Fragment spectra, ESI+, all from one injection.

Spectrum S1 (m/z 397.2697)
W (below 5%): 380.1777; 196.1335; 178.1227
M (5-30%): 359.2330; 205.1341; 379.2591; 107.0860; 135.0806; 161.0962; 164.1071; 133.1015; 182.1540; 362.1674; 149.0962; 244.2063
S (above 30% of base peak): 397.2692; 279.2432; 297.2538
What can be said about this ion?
Formula C21H36N2O5 ([M+H]+), rings plus double bonds: 5. No structure assigned. Observed at 366 s.
Peak formulas, by exact mass: 107.0860 C8H11+; 135.0806 C9H11O+; 149.0962 C10H13O+; 161.0962 C11H13O+; 164.1071 C10H14NO+; 178.1227 C11H16NO+; 182.1540 C11H20NO+; 196.1335 C11H18NO2+; 205.1341 C12H17N2O+; 244.2063 C17H26N+; 279.2432 C17H31N2O+; 297.2538 C17H33N2O2+; 379.2591 C21H35N2O4+ (loss of H2O); 397.2692 C21H37N2O5+ precursor

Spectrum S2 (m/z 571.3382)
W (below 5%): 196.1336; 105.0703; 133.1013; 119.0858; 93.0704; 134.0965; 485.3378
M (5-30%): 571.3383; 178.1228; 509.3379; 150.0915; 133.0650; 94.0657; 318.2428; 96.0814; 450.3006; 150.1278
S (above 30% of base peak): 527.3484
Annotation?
Likely formula C32H46N2O7 ([M+H]+, ion C32H47N2O7+). Observed at 408 s.
Peak formulas, by exact mass: 94.0657 C6H8N+; 96.0814 C6H10N+; 105.0703 C8H9+; 119.0858 C9H11+; 133.0650 C9H9O+; 150.0915 C9H12NO+; 150.1278 C10H16N+; 178.1228 C11H16NO+; 196.1336 C11H18NO2+; 318.2428 C20H32NO2+; 450.3006 C29H40NO3+; 509.3379 C31H45N2O4+ (loss of CH2O3); 527.3484 C31H47N2O5+ (loss of CO2); 571.3383 C32H47N2O7+ precursor

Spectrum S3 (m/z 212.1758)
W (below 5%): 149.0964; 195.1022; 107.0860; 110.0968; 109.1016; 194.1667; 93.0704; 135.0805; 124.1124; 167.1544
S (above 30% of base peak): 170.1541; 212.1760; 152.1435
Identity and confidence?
Likely formula C11H21N3O ([M+H]+, ion C11H22N3O+). Observed at 330 s.
Peak formulas, by exact mass: 152.1435 C10H18N+ (loss of CH4N2O); 170.1541 C10H20NO+ (loss of CH2N2); 212.1760 C11H22N3O+ precursor

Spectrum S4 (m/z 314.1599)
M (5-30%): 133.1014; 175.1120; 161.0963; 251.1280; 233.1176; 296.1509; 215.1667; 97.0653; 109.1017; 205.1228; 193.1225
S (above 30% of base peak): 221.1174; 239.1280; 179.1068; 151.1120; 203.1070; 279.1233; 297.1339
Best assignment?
Composition C15H24NO6+; not identified further. Observed at 367 s.
Peak formulas, by exact mass: 97.0653 C6H9O+; 109.1017 C8H13+; 151.1120 C10H15O+; 161.0963 C11H13O+; 175.1120 C12H15O+; 179.1068 C11H15O2+; 193.1225 C12H17O2+; 203.1070 C13H15O2+; 205.1228 C13H17O2+; 221.1174 C13H17O3+ (loss of C2H7NO3); 233.1176 C14H17O3+ (loss of CH7NO3); 239.1280 C13H19O4+ (loss of C2H5NO2); 251.1280 C14H19O4+ (loss of CH5NO2); 279.1233 C15H19O5+ (loss of H2O + NH3); 296.1509 C15H22NO5+ (loss of H2O); 297.1339 C15H21O6+ (loss of NH3)

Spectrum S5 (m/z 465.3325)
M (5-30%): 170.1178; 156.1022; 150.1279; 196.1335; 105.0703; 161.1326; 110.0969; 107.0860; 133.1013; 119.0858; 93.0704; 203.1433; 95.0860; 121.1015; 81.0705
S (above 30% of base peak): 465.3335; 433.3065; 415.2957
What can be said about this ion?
Likely formula C26H44N2O5 ([M+H]+, ion C26H45N2O5+). Observed at 338 s.
Peak formulas, by exact mass: 81.0705 C6H9+; 93.0704 C7H9+; 95.0860 C7H11+; 105.0703 C8H9+; 107.0860 C8H11+; 110.0969 C7H12N+; 119.0858 C9H11+; 121.1015 C9H13+; 150.1279 C10H16N+; 156.1022 C8H14NO2+; 161.1326 C12H17+; 170.1178 C9H16NO2+; 196.1335 C11H18NO2+; 203.1433 C14H19O+; 415.2957 C25H39N2O3+ (loss of CH6O2); 433.3065 C25H41N2O4+ (loss of CH4O); 465.3335 C26H45N2O5+ precursor

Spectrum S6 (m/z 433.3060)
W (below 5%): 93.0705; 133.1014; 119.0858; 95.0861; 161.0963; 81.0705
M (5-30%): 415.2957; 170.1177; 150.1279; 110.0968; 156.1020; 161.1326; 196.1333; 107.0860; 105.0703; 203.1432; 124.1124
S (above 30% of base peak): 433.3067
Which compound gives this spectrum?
Composition C25H41N2O4+; not identified further. Observed at 378 s.
Peak formulas, by exact mass: 81.0705 C6H9+; 93.0705 C7H9+; 95.0861 C7H11+; 105.0703 C8H9+; 107.0860 C8H11+; 110.0968 C7H12N+; 119.0858 C9H11+; 124.1124 C8H14N+; 150.1279 C10H16N+; 156.1020 C8H14NO2+; 161.0963 C11H13O+; 161.1326 C12H17+; 170.1177 C9H16NO2+; 196.1333 C11H18NO2+; 203.1432 C14H19O+; 415.2957 C25H39N2O3+ (loss of H2O); 433.3067 C25H41N2O4+ precursor

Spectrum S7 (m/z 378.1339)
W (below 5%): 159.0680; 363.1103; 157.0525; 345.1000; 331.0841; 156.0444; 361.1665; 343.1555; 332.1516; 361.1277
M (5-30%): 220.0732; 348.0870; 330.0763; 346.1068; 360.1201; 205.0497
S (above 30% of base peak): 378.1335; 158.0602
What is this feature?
Composition C22H20NO5+; not identified further. Observed at 315 s.
Peak formulas, by exact mass: 158.0602 C10H8NO+; 205.0497 C11H9O4+; 220.0732 C12H12O4+•; 330.0763 C20H12NO4+ (loss of C2H8O); 348.0870 C20H14NO5+ (loss of C2H6); 378.1335 C22H20NO5+ precursor

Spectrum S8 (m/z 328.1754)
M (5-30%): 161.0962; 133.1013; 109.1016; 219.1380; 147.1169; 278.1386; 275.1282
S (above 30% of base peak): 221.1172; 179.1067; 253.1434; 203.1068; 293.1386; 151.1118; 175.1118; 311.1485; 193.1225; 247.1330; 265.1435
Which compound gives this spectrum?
Composition C16H26NO6+; not identified further. Observed at 398 s.
Peak formulas, by exact mass: 109.1016 C8H13+; 147.1169 C11H15+; 151.1118 C10H15O+; 161.0962 C11H13O+; 175.1118 C12H15O+; 179.1067 C11H15O2+; 193.1225 C12H17O2+; 203.1068 C13H15O2+; 219.1380 C14H19O2+; 221.1172 C13H17O3+; 247.1330 C15H19O3+ (loss of CH7NO3); 253.1434 C14H21O4+ (loss of C2H5NO2); 265.1435 C15H21O4+ (loss of CH5NO2); 275.1282 C16H19O4+ (loss of 2 H2O + NH3); 278.1386 C15H20NO4+ (loss of CH6O2); 293.1386 C16H21O5+ (loss of H2O + NH3)

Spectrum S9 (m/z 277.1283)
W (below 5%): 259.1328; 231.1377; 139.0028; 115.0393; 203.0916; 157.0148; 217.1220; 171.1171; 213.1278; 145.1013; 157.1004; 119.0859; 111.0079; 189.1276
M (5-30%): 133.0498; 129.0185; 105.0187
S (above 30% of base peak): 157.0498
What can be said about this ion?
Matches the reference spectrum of Triethyl citrate. Formula C12H20O7, ion [M+H]+, structure CCOC(=O)CC(O)(CC(=O)OCC)C(=O)OCC. (Carboxylic acids and derivatives). Observed at 409 s.
Peak formulas, by exact mass: 105.0187 C3H5O4+; 111.0079 C5H3O3+; 115.0393 C5H7O3+; 129.0185 C5H5O4+; 133.0498 C5H9O4+; 157.0498 C7H9O4+; 203.0916 C9H15O5+ (loss of C3H6O2)

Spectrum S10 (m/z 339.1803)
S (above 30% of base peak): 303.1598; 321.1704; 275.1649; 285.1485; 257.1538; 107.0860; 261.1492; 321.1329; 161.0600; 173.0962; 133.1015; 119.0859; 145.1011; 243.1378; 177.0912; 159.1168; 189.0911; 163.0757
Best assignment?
Likely formula C18H26O6 ([M+H]+, ion C18H27O6+). Observed at 386 s.
Peak formulas, by exact mass: 107.0860 C8H11+; 119.0859 C9H11+; 159.1168 C12H15+; 161.0600 C10H9O2+; 163.0757 C10H11O2+; 173.0962 C12H13O+; 177.0912 C11H13O2+; 189.0911 C12H13O2+; 243.1378 C16H19O2+ (loss of C2H8O4); 257.1538 C17H21O2+ (loss of CH6O4); 261.1492 C16H21O3+ (loss of C2H6O3); 275.1649 C17H23O3+ (loss of CH2O2 + H2O); 285.1485 C18H21O3+ (loss of 3 H2O); 303.1598 C18H23O4+ (loss of 2 H2O); 321.1704 C18H25O5+ (loss of H2O)

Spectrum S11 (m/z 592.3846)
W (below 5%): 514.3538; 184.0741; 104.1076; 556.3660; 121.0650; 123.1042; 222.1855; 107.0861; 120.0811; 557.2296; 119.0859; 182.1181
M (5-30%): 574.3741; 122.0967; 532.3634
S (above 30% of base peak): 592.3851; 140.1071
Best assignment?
Composition C33H54NO8+; not identified further. Observed at 420 s.
Peak formulas, by exact mass: 122.0967 C8H12N+; 140.1071 C8H14NO+; 532.3634 C31H50NO6+ (loss of C2H4O2); 574.3741 C33H52NO7+ (loss of H2O); 592.3851 C33H54NO8+ precursor

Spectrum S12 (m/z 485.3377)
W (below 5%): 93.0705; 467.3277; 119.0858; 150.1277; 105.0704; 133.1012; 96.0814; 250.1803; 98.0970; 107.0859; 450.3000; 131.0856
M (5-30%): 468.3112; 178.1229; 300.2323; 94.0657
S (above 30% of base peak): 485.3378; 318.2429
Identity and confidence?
Composition C29H45N2O4+; not identified further. Observed at 271 s.
Peak formulas, by exact mass: 93.0705 C7H9+; 94.0657 C6H8N+; 96.0814 C6H10N+; 98.0970 C6H12N+; 105.0704 C8H9+; 107.0859 C8H11+; 119.0858 C9H11+; 131.0856 C10H11+; 150.1277 C10H16N+; 178.1229 C11H16NO+; 250.1803 C15H24NO2+; 300.2323 C20H30NO+; 318.2429 C20H32NO2+; 450.3000 C29H40NO3+ (loss of H2O + NH3); 467.3277 C29H43N2O3+ (loss of H2O); 468.3112 C29H42NO4+ (loss of NH3); 485.3378 C29H45N2O4+ precursor

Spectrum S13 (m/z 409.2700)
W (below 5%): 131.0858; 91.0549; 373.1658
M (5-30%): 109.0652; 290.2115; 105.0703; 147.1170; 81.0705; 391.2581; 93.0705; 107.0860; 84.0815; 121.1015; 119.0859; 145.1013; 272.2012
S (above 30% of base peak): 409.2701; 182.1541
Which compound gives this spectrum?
Level 4: C22H36N2O5 | [M+H]+. Observed at 334 s.
Peak formulas, by exact mass: 81.0705 C6H9+; 84.0815 C5H10N+; 91.0549 C7H7+; 93.0705 C7H9+; 105.0703 C8H9+; 107.0860 C8H11+; 109.0652 C7H9O+; 119.0859 C9H11+; 121.1015 C9H13+; 131.0858 C10H11+; 147.1170 C11H15+; 182.1541 C11H20NO+; 272.2012 C18H26NO+; 290.2115 C18H28NO2+; 409.2701 C22H37N2O5+ precursor

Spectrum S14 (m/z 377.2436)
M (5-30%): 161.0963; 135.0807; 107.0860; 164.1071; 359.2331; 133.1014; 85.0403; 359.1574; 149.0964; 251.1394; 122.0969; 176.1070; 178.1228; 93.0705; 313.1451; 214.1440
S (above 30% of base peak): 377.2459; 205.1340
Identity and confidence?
Best ion formula, uncertain: C21H33N2O4+. Observed at 278 s.
Peak formulas, by exact mass: 85.0403 C3H5N2O+; 93.0705 C7H9+; 107.0860 C8H11+; 122.0969 C8H12N+; 135.0807 C9H11O+; 149.0964 C10H13O+; 161.0963 C11H13O+; 164.1071 C10H14NO+; 176.1070 C11H14NO+; 178.1228 C11H16NO+; 205.1340 C12H17N2O+; 214.1440 C11H20NO3+; 251.1394 C13H19N2O3+; 359.2331 C21H31N2O3+ (loss of H2O); 377.2459 C21H33N2O4+ precursor

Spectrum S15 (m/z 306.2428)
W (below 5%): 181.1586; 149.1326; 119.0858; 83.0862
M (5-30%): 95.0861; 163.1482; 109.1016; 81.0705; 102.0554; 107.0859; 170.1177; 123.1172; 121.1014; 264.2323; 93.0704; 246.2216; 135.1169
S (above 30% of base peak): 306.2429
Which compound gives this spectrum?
Composition C19H32NO2+; not identified further. Observed at 391 s.
Peak formulas, by exact mass: 81.0705 C6H9+; 83.0862 C6H11+; 93.0704 C7H9+; 95.0861 C7H11+; 102.0554 C4H8NO2+; 107.0859 C8H11+; 109.1016 C8H13+; 119.0858 C9H11+; 121.1014 C9H13+; 123.1172 C9H15+; 135.1169 C10H15+; 149.1326 C11H17+; 163.1482 C12H19+; 170.1177 C9H16NO2+; 181.1586 C12H21O+; 246.2216 C17H28N+ (loss of C2H4O2); 264.2323 C17H30NO+ (loss of C2H2O); 306.2429 C19H32NO2+ precursor

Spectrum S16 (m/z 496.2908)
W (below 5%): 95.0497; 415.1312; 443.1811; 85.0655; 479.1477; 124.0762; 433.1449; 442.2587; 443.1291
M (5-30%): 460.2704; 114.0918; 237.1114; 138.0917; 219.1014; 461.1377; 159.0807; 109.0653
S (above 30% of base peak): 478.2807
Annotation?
Composition C26H42NO8+; not identified further. Observed at 267 s.
Peak formulas, by exact mass: 95.0497 C6H7O+; 109.0653 C7H9O+; 114.0918 C6H12NO+; 138.0917 C8H12NO+; 159.0807 C11H11O+; 219.1014 C13H15O3+; 460.2704 C26H38NO6+ (loss of 2 H2O); 478.2807 C26H40NO7+ (loss of H2O)

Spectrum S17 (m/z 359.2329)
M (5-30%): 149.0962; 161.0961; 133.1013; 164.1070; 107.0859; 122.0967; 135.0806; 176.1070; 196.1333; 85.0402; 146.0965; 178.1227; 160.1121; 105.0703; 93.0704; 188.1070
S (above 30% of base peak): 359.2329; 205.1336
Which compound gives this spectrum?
Composition C21H31N2O3+; not identified further. Observed at 325 s.
Peak formulas, by exact mass: 85.0402 C3H5N2O+; 93.0704 C7H9+; 105.0703 C8H9+; 107.0859 C8H11+; 122.0967 C8H12N+; 135.0806 C9H11O+; 146.0965 C10H12N+; 149.0962 C10H13O+; 160.1121 C11H14N+; 161.0961 C11H13O+; 164.1070 C10H14NO+; 176.1070 C11H14NO+; 178.1227 C11H16NO+; 188.1070 C12H14NO+; 196.1333 C11H18NO2+; 205.1336 C12H17N2O+; 359.2329 C21H31N2O3+ precursor

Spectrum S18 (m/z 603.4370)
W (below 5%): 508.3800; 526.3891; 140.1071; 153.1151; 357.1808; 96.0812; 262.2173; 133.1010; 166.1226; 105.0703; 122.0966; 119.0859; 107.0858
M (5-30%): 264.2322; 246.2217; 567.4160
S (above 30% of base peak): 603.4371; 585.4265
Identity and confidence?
Composition C35H59N2O6+; not identified further. Observed at 421 s.
Peak formulas, by exact mass: 96.0812 C6H10N+; 140.1071 C8H14NO+; 246.2217 C17H28N+; 264.2322 C17H30NO+; 508.3800 C33H50NO3+ (loss of C2H9NO3); 526.3891 C33H52NO4+ (loss of C2H7NO2); 567.4160 C35H55N2O4+ (loss of 2 H2O); 585.4265 C35H57N2O5+ (loss of H2O); 603.4371 C35H59N2O6+ precursor

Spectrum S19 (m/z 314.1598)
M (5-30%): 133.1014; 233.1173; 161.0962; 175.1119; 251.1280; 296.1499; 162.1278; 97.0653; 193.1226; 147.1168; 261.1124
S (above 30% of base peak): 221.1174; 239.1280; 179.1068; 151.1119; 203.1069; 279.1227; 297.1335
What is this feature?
Composition C15H24NO6+; not identified further. Observed at 320 s.
Peak formulas, by exact mass: 97.0653 C6H9O+; 147.1168 C11H15+; 151.1119 C10H15O+; 161.0962 C11H13O+; 162.1278 C11H16N+; 175.1119 C12H15O+; 179.1068 C11H15O2+; 193.1226 C12H17O2+; 203.1069 C13H15O2+; 221.1174 C13H17O3+ (loss of C2H7NO3); 233.1173 C14H17O3+ (loss of CH7NO3); 239.1280 C13H19O4+ (loss of C2H5NO2); 251.1280 C14H19O4+ (loss of CH5NO2); 261.1124 C15H17O4+ (loss of 2 H2O + NH3); 279.1227 C15H19O5+ (loss of H2O + NH3); 296.1499 C15H22NO5+ (loss of H2O); 297.1335 C15H21O6+ (loss of NH3)

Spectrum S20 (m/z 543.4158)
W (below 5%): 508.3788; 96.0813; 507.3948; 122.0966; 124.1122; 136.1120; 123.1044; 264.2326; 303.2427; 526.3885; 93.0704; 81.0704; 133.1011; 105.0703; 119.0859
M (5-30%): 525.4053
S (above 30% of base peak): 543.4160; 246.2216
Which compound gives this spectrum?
Composition C33H55N2O4+; not identified further. Observed at 347 s.
Peak formulas, by exact mass: 96.0813 C6H10N+; 246.2216 C17H28N+; 508.3788 C33H50NO3+ (loss of H2O + NH3); 525.4053 C33H53N2O3+ (loss of H2O); 543.4160 C33H55N2O4+ precursor

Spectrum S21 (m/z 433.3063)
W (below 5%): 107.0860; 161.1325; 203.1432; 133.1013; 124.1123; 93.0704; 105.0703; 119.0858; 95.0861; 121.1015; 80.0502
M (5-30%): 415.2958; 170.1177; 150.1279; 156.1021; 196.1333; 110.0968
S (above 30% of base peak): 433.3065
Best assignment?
Composition C25H41N2O4+; not identified further. Observed at 343 s.
Peak formulas, by exact mass: 80.0502 C5H6N+; 93.0704 C7H9+; 95.0861 C7H11+; 105.0703 C8H9+; 107.0860 C8H11+; 110.0968 C7H12N+; 119.0858 C9H11+; 121.1015 C9H13+; 124.1123 C8H14N+; 150.1279 C10H16N+; 156.1021 C8H14NO2+; 161.1325 C12H17+; 170.1177 C9H16NO2+; 196.1333 C11H18NO2+; 203.1432 C14H19O+; 415.2958 C25H39N2O3+ (loss of H2O); 433.3065 C25H41N2O4+ precursor

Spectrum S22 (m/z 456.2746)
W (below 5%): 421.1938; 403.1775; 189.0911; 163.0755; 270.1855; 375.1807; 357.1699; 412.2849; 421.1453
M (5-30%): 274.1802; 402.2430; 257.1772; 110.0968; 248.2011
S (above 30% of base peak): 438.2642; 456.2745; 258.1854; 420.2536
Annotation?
Composition C27H38NO5+; not identified further. Observed at 359 s.
Peak formulas, by exact mass: 110.0968 C7H12N+; 248.2011 C16H26NO+; 258.1854 C17H24NO+; 274.1802 C17H24NO2+; 402.2430 C27H32NO2+ (loss of 3 H2O); 420.2536 C27H34NO3+ (loss of 2 H2O); 438.2642 C27H36NO4+ (loss of H2O); 456.2745 C27H38NO5+ precursor

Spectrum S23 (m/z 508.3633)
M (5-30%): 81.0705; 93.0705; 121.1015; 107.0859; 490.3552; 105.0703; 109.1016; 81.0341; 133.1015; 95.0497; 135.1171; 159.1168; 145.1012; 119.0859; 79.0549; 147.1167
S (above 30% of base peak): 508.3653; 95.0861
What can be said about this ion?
Composition C29H50NO6+; not identified further. Observed at 400 s.
Peak formulas, by exact mass: 79.0549 C6H7+; 81.0341 C5H5O+; 81.0705 C6H9+; 93.0705 C7H9+; 95.0497 C6H7O+; 95.0861 C7H11+; 105.0703 C8H9+; 107.0859 C8H11+; 109.1016 C8H13+; 119.0859 C9H11+; 121.1015 C9H13+; 135.1171 C10H15+; 147.1167 C11H15+; 159.1168 C12H15+; 490.3552 C29H48NO5+ (loss of H2O); 508.3653 C29H50NO6+ precursor

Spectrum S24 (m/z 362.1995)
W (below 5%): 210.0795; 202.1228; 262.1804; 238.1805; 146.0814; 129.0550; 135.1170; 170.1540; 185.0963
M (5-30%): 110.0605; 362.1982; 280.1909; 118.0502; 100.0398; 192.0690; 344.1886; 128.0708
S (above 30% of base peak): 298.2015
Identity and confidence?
C17H32NO5S+ fits the precursor and fragments; [M+H]+ of C17H31NO5S. Structure not assigned. Observed at 369 s.
Peak formulas, by exact mass: 100.0398 C4H6NO2+; 110.0605 C6H8NO+; 118.0502 C4H8NO3+; 128.0708 C6H10NO2+; 192.0690 C7H14NO3S+; 210.0795 C7H16NO4S+; 280.1909 C16H26NO3+ (loss of CH6O2S); 298.2015 C16H28NO4+ (loss of CH4OS); 362.1982 C17H32NO5S+ precursor

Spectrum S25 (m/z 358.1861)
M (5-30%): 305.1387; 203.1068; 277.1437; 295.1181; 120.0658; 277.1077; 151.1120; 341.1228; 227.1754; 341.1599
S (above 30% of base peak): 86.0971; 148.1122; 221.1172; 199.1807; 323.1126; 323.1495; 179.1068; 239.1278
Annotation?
Composition C17H28NO7+; not identified further. Observed at 310 s.
Peak formulas, by exact mass: 86.0971 C5H12N+; 120.0658 C4H10NO3+; 148.1122 C10H14N+; 151.1120 C10H15O+; 179.1068 C11H15O2+; 221.1172 C13H17O3+; 239.1278 C13H19O4+; 277.1077 C15H17O5+ (loss of C2H11NO2); 277.1437 C16H21O4+ (loss of CH7NO3); 295.1181 C15H19O6+ (loss of C2H9NO); 305.1387 C17H21O5+ (loss of 2 H2O + NH3); 323.1495 C17H23O6+ (loss of H2O + NH3); 341.1599 C17H25O7+ (loss of NH3)

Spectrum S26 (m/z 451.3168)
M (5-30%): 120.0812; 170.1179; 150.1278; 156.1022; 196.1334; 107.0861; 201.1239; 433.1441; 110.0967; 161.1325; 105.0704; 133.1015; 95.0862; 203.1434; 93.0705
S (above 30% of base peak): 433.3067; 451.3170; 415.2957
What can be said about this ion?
Composition C25H43N2O5+; not identified further. Observed at 276 s.
Peak formulas, by exact mass: 93.0705 C7H9+; 95.0862 C7H11+; 105.0704 C8H9+; 107.0861 C8H11+; 110.0967 C7H12N+; 120.0812 C8H10N+; 150.1278 C10H16N+; 156.1022 C8H14NO2+; 161.1325 C12H17+; 170.1179 C9H16NO2+; 196.1334 C11H18NO2+; 201.1239 C9H17N2O3+; 203.1434 C14H19O+; 415.2957 C25H39N2O3+ (loss of 2 H2O); 433.3067 C25H41N2O4+ (loss of H2O); 451.3170 C25H43N2O5+ precursor

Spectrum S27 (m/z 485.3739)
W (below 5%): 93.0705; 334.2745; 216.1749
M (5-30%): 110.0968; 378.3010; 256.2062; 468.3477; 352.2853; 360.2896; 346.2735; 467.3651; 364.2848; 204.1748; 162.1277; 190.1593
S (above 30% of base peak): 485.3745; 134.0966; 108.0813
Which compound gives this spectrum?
Likely formula C30H48N2O3 ([M+H]+, ion C30H49N2O3+). Observed at 389 s.
Peak formulas, by exact mass: 93.0705 C7H9+; 108.0813 C7H10N+; 110.0968 C7H12N+; 134.0966 C9H12N+; 162.1277 C11H16N+; 190.1593 C13H20N+; 204.1748 C14H22N+; 216.1749 C15H22N+; 256.2062 C18H26N+; 334.2745 C21H36NO2+; 352.2853 C21H38NO3+; 360.2896 C23H38NO2+; 364.2848 C22H38NO3+; 378.3010 C23H40NO3+; 467.3651 C30H47N2O2+ (loss of H2O); 468.3477 C30H46NO3+ (loss of NH3); 485.3745 C30H49N2O3+ precursor

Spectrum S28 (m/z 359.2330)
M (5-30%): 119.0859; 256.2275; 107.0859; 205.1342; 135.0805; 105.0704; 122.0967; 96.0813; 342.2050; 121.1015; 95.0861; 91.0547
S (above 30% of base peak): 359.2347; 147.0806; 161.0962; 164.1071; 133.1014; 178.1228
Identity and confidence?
Best ion formula, uncertain: C21H31N2O3+. Observed at 359 s.
Peak formulas, by exact mass: 91.0547 C7H7+; 95.0861 C7H11+; 96.0813 C6H10N+; 105.0704 C8H9+; 107.0859 C8H11+; 119.0859 C9H11+; 121.1015 C9H13+; 122.0967 C8H12N+; 135.0805 C9H11O+; 147.0806 C10H11O+; 161.0962 C11H13O+; 164.1071 C10H14NO+; 178.1228 C11H16NO+; 205.1342 C12H17N2O+; 359.2347 C21H31N2O3+ precursor

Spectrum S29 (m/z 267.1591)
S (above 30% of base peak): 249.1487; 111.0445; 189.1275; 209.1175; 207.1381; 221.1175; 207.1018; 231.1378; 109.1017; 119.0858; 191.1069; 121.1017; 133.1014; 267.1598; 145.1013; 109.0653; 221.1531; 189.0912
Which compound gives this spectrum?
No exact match. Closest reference: parthenolide, C=C1C(=O)OC2C1CCC(C)=CCCC1(C)OC21 ([M+H]+ 249.1485), shifted by +18.0106 (+H2O). That gives C15H23O4+. The link is tentative. Observed at 401 s.
Peak formulas, by exact mass: 109.0653 C7H9O+; 109.1017 C8H13+; 119.0858 C9H11+; 121.1017 C9H13+; 189.0912 C12H13O2+ (loss of C3H10O2); 189.1275 C13H17O+ (loss of C2H6O3); 191.1069 C12H15O2+ (loss of C3H8O2); 207.1018 C12H15O3+ (loss of C3H8O); 207.1381 C13H19O2+ (loss of C2H4O2); 209.1175 C12H17O3+ (loss of C3H6O); 221.1175 C13H17O3+ (loss of C2H6O); 231.1378 C15H19O2+ (loss of 2 H2O); 249.1487 C15H21O3+ (loss of H2O); 267.1598 C15H23O4+ precursor

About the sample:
Source given for the study: environmental samples
Mass spectrometer: Q Exactive
Preparation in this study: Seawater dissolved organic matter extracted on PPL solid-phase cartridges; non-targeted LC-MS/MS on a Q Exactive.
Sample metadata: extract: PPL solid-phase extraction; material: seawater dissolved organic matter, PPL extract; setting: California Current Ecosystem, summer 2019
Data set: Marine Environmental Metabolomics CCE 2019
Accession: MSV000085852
